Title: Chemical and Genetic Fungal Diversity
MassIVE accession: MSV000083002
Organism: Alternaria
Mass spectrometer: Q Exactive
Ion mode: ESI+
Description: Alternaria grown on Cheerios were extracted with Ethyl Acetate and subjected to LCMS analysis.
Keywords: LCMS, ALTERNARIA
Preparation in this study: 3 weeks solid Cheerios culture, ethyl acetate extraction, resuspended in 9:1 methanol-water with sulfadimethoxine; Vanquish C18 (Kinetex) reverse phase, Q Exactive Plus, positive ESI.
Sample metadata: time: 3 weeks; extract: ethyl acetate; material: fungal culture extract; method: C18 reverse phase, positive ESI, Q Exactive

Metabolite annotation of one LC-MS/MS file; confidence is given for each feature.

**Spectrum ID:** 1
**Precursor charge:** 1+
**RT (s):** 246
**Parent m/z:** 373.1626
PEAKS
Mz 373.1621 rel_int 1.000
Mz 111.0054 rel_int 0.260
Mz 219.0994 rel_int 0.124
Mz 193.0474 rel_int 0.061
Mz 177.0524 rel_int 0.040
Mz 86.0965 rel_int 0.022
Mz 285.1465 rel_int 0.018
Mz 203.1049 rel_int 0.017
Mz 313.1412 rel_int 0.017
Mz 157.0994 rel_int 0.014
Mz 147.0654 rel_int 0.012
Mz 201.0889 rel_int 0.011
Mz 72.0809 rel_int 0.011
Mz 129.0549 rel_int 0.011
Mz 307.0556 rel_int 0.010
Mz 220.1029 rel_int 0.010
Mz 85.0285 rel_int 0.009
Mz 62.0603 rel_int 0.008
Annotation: Likely formula C19H26O6 ([M+Na]+, ion C19H26NaO6+). Estimated probability 0.90.
Fragment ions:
  373.1621 C19H26NaO6+ (precursor)
  313.1412 C17H22NaO4+ (loss of C2H4O2)
  285.1465 C16H22NaO3+ (loss of C3H4O3)
  219.0994 C11H16NaO3+
  203.1049 C11H16NaO2+
  201.0889 C11H14NaO2+
  193.0474 C8H10NaO4+
  177.0524 C8H10NaO3+
  147.0654 C6H11O4+
  129.0549 C6H9O3+
  111.0054 C3H4NaO3+

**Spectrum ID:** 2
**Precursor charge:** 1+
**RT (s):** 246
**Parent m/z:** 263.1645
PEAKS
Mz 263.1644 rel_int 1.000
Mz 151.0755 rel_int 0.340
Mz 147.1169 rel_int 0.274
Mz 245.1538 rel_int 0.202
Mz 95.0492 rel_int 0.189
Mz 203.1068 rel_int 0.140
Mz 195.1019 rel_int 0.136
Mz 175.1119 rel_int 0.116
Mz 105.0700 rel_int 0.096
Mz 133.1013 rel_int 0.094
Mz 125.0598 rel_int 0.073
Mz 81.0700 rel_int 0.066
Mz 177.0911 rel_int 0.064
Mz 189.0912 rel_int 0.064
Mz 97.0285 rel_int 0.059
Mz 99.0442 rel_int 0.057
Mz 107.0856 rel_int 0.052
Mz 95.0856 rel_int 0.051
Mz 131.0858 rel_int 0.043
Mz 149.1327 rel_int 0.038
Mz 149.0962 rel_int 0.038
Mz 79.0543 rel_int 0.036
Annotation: The ion is C16H23O3+. May be an in-source fragment. Estimated probability 1.00.
Fragment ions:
  263.1644 C16H23O3+ (precursor)
  245.1538 C16H21O2+ (loss of H2O)
  203.1068 C13H15O2+ (loss of C3H8O)
  195.1019 C11H15O3+ (loss of C5H8)
  189.0912 C12H13O2+ (loss of C4H10O)
  177.0911 C11H13O2+ (loss of C5H10O)
  175.1119 C12H15O+ (loss of C4H8O2)
  151.0755 C9H11O2+
  149.1327 C11H17+
  149.0962 C10H13O+
  147.1169 C11H15+
  133.1013 C10H13+
  131.0858 C10H11+
  125.0598 C7H9O2+
  107.0856 C8H11+
  105.0700 C8H9+
  99.0442 C5H7O2+
  97.0285 C5H5O2+
  95.0856 C7H11+
  95.0492 C6H7O+
  81.0700 C6H9+
  79.0543 C6H7+

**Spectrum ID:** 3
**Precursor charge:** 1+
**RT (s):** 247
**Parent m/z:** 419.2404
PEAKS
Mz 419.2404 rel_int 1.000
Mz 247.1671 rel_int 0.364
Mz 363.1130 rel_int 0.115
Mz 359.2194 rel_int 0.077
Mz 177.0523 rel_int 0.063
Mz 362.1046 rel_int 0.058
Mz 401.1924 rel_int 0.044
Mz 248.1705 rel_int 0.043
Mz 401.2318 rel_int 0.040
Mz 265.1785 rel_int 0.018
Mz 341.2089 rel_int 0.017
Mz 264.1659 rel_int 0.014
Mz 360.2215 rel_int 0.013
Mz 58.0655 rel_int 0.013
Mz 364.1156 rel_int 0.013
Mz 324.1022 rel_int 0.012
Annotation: Likely formula C22H36O6 ([M+Na]+, ion C22H36NaO6+). Estimated probability 0.94.
Fragment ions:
  419.2404 C22H36NaO6+ (precursor)
  359.2194 C20H32NaO4+ (loss of C2H4O2)
  341.2089 C20H30NaO3+ (loss of C2H6O3)
  265.1785 C14H26NaO3+
  247.1671 C14H24NaO2+
  177.0523 C8H10NaO3+
